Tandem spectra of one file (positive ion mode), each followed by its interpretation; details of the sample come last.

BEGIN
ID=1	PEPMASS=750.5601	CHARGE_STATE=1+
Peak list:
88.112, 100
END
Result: No confident match or formula.

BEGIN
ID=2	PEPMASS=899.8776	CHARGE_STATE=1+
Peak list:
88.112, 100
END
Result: No annotation.

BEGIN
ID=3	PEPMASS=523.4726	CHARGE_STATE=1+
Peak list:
523.473, 100 [precursor]
225.221, 10 [C15H29O+]
123.117, 8 [C9H15+]
109.102, 10 [C8H13+]
95.086, 26 [C7H11+]
85.101, 11 [C6H13+]
83.086, 9 [C6H11+]
81.070, 10 [C6H9+]
71.086, 23 [C5H11+]
57.070, 27 [C4H9+]
END
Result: Composition C33H63O4+; not identified further.

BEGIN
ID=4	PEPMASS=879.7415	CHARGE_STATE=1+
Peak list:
879.742, 100 [precursor]
625.515, 3 [C39H70NaO4+]
623.502, 3 [C39H68NaO4+]
603.536, 1 [C39H71O4+]
601.525, 1
599.509, 2
597.487, 13
577.522, 1 [C37H69O4+]
575.503, 4
74.097, 1
END
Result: C55H100NaO6+; most likely C55H100O6 as [M+Na]+. No structure assigned. Likely class: Glycerolipids.

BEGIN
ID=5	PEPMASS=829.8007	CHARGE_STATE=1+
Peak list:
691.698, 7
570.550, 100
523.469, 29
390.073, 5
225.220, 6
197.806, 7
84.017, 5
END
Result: No confident match or formula.

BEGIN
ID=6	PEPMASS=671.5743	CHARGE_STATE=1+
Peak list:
671.573, 100 [precursor]
540.359, 4
518.779, 4
455.446, 4
357.933, 4
303.230, 31 [C18H32NaO2+]
114.136, 4
69.940, 3
END
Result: Lipid CE 18:2 (C45H76O2, [M+Na]+); chains and positions are not fixed. Another ion of the same compound would help confirm this.

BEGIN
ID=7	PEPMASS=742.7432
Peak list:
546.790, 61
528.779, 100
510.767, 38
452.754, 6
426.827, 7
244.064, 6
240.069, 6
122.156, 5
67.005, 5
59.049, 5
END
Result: Unknown.

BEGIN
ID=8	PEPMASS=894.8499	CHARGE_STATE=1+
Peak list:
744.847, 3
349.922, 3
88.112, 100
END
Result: Composition C56H112NO6+; not identified further.

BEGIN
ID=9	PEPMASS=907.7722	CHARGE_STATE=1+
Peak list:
907.773, 100 [precursor]
625.517, 20 [C39H70NaO4+]
603.535, 11
265.254, 1 [C18H33O+]
74.097, 1
END
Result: Ion formula probably C57H104NaO6+.

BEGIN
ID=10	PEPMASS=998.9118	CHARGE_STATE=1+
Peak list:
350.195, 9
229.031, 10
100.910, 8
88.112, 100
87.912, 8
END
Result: Composition C64H120NO6+; not identified further.

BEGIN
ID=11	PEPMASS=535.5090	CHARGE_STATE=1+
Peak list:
535.506, 22 [precursor]
193.144, 13
97.102, 12 [C7H13+]
85.102, 73 [C6H13+]
71.086, 100 [C5H11+]
69.070, 13 [C5H9+]
57.070, 57 [C4H9+]
57.034, 19 [C3H5O+]
END
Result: The ion is best explained as C35H67O3+.

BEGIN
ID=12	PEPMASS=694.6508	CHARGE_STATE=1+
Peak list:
541.985, 9
403.948, 8
369.353, 100 [C27H45+]
161.133, 7 [C12H17+]
63.975, 6
END
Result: cholesteryl ester; CE 20:2; C47H80O2; [M+NH4]+. The chain is known only by its carbons and double bonds.

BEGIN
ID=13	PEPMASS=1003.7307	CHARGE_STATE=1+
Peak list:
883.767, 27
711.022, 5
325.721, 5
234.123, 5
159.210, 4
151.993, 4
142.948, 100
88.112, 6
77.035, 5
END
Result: No confident match or formula.

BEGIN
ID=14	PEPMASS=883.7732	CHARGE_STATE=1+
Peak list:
883.773, 100 [precursor]
627.534, 6 [C39H72NaO4+]
605.552, 2 [C39H73O4+]
601.516, 4 [C37H70NaO4+]
599.503, 6 [C37H68NaO4+]
579.535, 3
577.521, 4 [C37H69O4+]
495.270, 1
262.183, 1
234.900, 1
END
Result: C55H104NaO6+; most likely C55H104O6 as [M+Na]+. No structure assigned.

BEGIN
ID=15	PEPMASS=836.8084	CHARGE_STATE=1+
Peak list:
577.517, 27
563.540, 100 [C37H71O3+]
549.489, 7
537.532, 41
324.008, 7
97.101, 12 [C7H13+]
85.101, 26 [C6H13+]
83.085, 8 [C6H11+]
71.086, 46 [C5H11+]
69.070, 9 [C5H9+]
END
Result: C53H106NO5+; most likely C53H102O5 as [M+NH4]+. No structure assigned. Likely class: Glycerolipids.

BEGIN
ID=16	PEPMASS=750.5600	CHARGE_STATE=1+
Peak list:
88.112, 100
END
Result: Unassigned.

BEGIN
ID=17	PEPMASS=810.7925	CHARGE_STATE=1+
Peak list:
685.288, 14
537.525, 100 [C35H69O3+]
419.448, 12
128.068, 10
117.990, 12
85.101, 19 [C6H13+]
71.086, 39 [C5H11+]
59.050, 10 [C3H7O+]
57.070, 16 [C4H9+]
57.034, 15 [C3H5O+]
END
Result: Ion formula probably C51H104NO5+.

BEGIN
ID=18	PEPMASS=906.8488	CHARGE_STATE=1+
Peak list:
633.578, 20
607.562, 52
605.551, 100 [C39H73O4+]
579.532, 19
469.101, 10
458.374, 10
456.047, 10
451.181, 11
331.677, 12
88.112, 60
END
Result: Composition C57H112NO6+; not identified further.

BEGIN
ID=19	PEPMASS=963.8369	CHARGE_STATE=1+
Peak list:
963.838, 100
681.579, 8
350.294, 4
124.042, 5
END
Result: Ion formula probably C61H112NaO6+.

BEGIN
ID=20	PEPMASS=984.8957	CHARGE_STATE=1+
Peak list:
685.609, 100
603.536, 24 [C39H71O4+]
541.095, 12
298.188, 11
265.250, 12
124.109, 10
116.886, 9
98.934, 10
88.113, 15 [C5H14N+]
END
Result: The ion is best explained as C63H118NO6+.

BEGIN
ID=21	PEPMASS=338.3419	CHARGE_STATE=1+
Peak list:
338.342, 100 [precursor]
321.316, 26 [C22H41O+ loss of NH3]
303.305, 27 [C22H39+ loss of H2O + NH3]
149.133, 15 [C11H17+]
135.117, 14 [C10H15+]
111.117, 15 [C8H15+]
109.101, 14 [C8H13+]
97.101, 16 [C7H13+]
83.086, 20 [C6H11+]
69.070, 16 [C5H9+]
END
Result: Lipid FA 22:1 amide (C22H43NO, [M+H]+); chains and positions are not fixed.

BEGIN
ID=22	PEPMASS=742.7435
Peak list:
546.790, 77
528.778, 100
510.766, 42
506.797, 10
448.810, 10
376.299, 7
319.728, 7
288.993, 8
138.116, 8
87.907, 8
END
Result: No confident match or formula.

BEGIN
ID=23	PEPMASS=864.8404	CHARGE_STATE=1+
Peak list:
591.570, 100 [C39H75O3+]
577.514, 15
565.556, 53 [C37H73O3+]
563.548, 11
537.514, 11
356.290, 10
294.700, 10
85.101, 53 [C6H13+]
81.070, 12 [C6H9+]
71.086, 50 [C5H11+]
END
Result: C55H110NO5+; most likely C55H106O5 as [M+NH4]+. No structure assigned. Likely class: Glycerolipids.

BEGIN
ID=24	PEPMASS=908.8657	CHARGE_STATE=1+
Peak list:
857.257, 6
607.567, 100 [C39H75O4+]
579.532, 7
539.623, 5
460.717, 5
326.778, 5
230.224, 5
88.112, 10
END
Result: Composition C57H114NO6+; not identified further.

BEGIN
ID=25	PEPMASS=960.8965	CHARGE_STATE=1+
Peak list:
687.627, 82 [C45H83O4+]
661.612, 100 [C43H81O4+]
659.595, 9 [C43H79O4+]
605.549, 18 [C39H73O4+]
577.519, 88 [C37H69O4+]
549.487, 25 [C35H65O4+]
349.347, 8 [C24H45O+]
97.101, 9 [C7H13+]
95.085, 15 [C7H11+]
81.070, 8 [C6H9+]
END
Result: triacylglycerol; TG 58:2; C61H114O6; [M+NH4]+. Only the total of carbons and double bonds is known.

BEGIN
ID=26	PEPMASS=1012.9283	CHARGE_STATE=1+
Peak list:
782.634, 9
713.643, 100 [C47H85O4+]
642.220, 9
603.537, 67 [C39H71O4+]
589.027, 8
391.042, 8
382.471, 9
249.157, 7
209.926, 9
142.041, 7
END
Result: triacylglycerol; TG 62:4; C65H118O6; [M+NH4]+. Sum composition; the individual chains are not resolved.

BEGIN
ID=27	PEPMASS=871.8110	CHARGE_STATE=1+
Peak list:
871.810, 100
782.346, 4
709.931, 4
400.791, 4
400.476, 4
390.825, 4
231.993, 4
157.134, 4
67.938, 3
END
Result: Not annotated.

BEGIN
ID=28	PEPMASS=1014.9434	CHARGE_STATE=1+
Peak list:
873.633, 9
830.077, 8
715.657, 100
687.627, 13 [C45H83O4+]
667.786, 10
631.564, 13 [C41H75O4+]
603.539, 54
360.686, 8
109.125, 8
95.086, 11 [C7H11+]
END
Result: Lipid: TG 62:3 (C65H120O6, [M+NH4]+).

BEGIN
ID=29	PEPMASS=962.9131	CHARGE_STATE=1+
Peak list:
690.642, 8 [C44H84NO4+]
689.644, 100 [C45H85O4+]
663.628, 25 [C43H83O4+]
661.615, 41 [C43H81O4+]
579.538, 31 [C37H71O4+]
577.521, 29 [C37H69O4+]
551.505, 56 [C35H67O4+]
95.086, 14 [C7H11+]
83.086, 6 [C6H11+]
81.070, 6 [C6H9+]
END
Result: triacylglycerol; TG 58:1; C61H116O6; [M+NH4]+. Only the total of carbons and double bonds is known.

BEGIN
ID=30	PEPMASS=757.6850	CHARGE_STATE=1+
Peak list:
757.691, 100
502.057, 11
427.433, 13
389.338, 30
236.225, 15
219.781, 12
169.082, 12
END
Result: Unassigned.

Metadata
Sample origin: Homo sapiens
Mass spectrometer: Thermo Q Exactive Orbitrap
Material: prostate cancer cells
Extract: butanol-methanol 1:1
Genotype: THEM6 knockout 2 (CRISPR)
Strain: 22Rv1
Sample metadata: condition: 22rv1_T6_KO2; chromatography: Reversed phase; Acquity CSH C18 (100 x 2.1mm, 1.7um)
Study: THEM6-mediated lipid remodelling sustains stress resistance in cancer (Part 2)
